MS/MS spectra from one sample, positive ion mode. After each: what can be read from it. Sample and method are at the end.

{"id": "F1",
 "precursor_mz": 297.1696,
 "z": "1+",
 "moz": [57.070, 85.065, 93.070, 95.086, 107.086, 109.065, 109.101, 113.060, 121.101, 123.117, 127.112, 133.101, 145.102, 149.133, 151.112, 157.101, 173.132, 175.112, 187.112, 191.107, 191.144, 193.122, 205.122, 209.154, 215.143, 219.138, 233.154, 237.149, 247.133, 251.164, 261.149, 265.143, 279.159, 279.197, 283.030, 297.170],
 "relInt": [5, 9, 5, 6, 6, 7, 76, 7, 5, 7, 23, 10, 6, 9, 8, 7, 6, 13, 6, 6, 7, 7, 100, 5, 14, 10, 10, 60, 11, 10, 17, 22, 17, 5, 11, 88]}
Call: Composition C16H25O5+; not identified further. Estimated probability 0.99. RT = 969 s.
Annotated peaks: 297.170 = precursor | 279.159 = C16H23O4+ (loss of H2O) | 265.143 = C15H21O4+ (loss of CH4O) | 261.149 = C16H21O3+ (loss of 2 H2O) | 251.164 = C15H23O3+ (loss of CH2O2) | 247.133 = C15H19O3+ (loss of CH6O2) | 237.149 = C14H21O3+ (loss of C2H4O2) | 233.154 = C15H21O2+ (loss of CH2O2 + H2O) | 219.138 = C14H19O2+ (loss of C2H6O3) | 215.143 = C15H19O+ (loss of CH6O4) | 209.154 = C13H21O2+ (loss of C3H4O3) | 205.122 = C13H17O2+ (loss of C3H8O3) | 193.122 = C12H17O2+ (loss of C4H8O3) | 191.144 = C13H19O+ (loss of C3H6O4) | 191.107 = C12H15O2+ (loss of C4H10O3) | 187.112 = C13H15O+ (loss of C3H10O4) | 175.112 = C12H15O+ (loss of C4H10O4) | 173.132 = C13H17+ (loss of C3H8O5) | 157.101 = C12H13+ (loss of C4H12O5) | 151.112 = C10H15O+ (loss of C6H10O4) | 149.133 = C11H17+ (loss of C5H8O5) | 145.102 = C11H13+ (loss of C5H12O5) | 133.101 = C10H13+ (loss of C6H12O5) | 127.112 = C8H15O+ (loss of C8H10O4) | 123.117 = C9H15+ (loss of C7H10O5) | 113.060 = C6H9O2+ (loss of C10H16O3) | 109.101 = C8H13+ (loss of C8H12O5) | 109.065 = C7H9O+ (loss of C9H16O4) | 107.086 = C8H11+ (loss of C8H14O5) | 95.086 = C7H11+ | 93.070 = C7H9+ | 85.065 = C5H9O+ | 57.070 = C4H9+

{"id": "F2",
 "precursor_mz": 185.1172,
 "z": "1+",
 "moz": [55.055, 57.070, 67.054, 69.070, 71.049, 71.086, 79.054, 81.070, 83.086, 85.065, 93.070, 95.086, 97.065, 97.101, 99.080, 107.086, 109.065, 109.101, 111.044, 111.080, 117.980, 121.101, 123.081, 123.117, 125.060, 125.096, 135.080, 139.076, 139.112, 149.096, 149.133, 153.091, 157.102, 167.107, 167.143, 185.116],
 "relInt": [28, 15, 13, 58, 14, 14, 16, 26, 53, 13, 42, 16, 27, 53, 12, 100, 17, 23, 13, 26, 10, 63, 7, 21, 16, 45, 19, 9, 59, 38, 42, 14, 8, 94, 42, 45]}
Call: Ion C10H17O3+, likely [M+H]+ of C10H16O3; structure open. Estimated probability 0.91. RT = 970 s.
Annotated peaks: 185.116 = precursor | 167.107 = C10H15O2+ (loss of H2O) | 153.091 = C9H13O2+ (loss of CH4O) | 149.096 = C10H13O+ (loss of 2 H2O) | 139.112 = C9H15O+ (loss of CH2O2) | 139.076 = C8H11O2+ (loss of C2H6O) | 135.080 = C9H11O+ (loss of CH6O2) | 125.096 = C8H13O+ (loss of C2H4O2) | 125.060 = C7H9O2+ (loss of C3H8O) | 123.117 = C9H15+ (loss of CH2O3) | 123.081 = C8H11O+ (loss of C2H6O2) | 111.080 = C7H11O+ (loss of C3H6O2) | 111.044 = C6H7O2+ (loss of C4H10O) | 109.101 = C8H13+ (loss of C2H4O3) | 109.065 = C7H9O+ (loss of C3H8O2) | 107.086 = C8H11+ (loss of C2H6O3) | 99.080 = C6H11O+ (loss of C4H6O2) | 97.101 = C7H13+ (loss of C3H4O3) | 97.065 = C6H9O+ (loss of C4H8O2) | 95.086 = C7H11+ (loss of C3H6O3) | 93.070 = C7H9+ (loss of C3H8O3) | 85.065 = C5H9O+ (loss of C5H8O2) | 83.086 = C6H11+ (loss of C4H6O3) | 81.070 = C6H9+ (loss of C4H8O3) | 79.054 = C6H7+ (loss of C4H10O3) | 71.086 = C5H11+ (loss of C5H6O3) | 71.049 = C4H7O+ (loss of C6H10O2) | 69.070 = C5H9+ (loss of C5H8O3) | 67.054 = C5H7+ (loss of C5H10O3) | 57.070 = C4H9+ (loss of C6H8O3) | 55.055 = C4H7+ (loss of C6H10O3)

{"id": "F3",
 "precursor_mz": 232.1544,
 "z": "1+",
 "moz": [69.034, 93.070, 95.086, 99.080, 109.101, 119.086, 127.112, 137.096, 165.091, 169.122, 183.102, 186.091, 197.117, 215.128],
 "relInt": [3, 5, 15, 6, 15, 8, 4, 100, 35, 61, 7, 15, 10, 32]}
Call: Composition C11H22NO4+; not identified further. Estimated probability 1.00. RT = 970 s.
Annotated peaks: 215.128 = C11H19O4+ (loss of NH3) | 197.117 = C11H17O3+ (loss of H2O + NH3) | 183.102 = C10H15O3+ (loss of CH7NO) | 169.122 = C10H17O2+ (loss of CH5NO2) | 165.091 = C10H13O2+ (loss of CH9NO2) | 137.096 = C9H13O+ (loss of C2H9NO3) | 119.086 = C9H11+ (loss of C2H11NO4) | 109.101 = C8H13+ (loss of C3H9NO4) | 99.080 = C6H11O+ (loss of C5H11NO3) | 95.086 = C7H11+ (loss of C4H11NO4) | 93.070 = C7H9+ (loss of C4H13NO4)

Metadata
Source given for the study: environmental samples
Method: laboratory 24
Extract: PPL solid-phase extraction
Material: algae extract
Project: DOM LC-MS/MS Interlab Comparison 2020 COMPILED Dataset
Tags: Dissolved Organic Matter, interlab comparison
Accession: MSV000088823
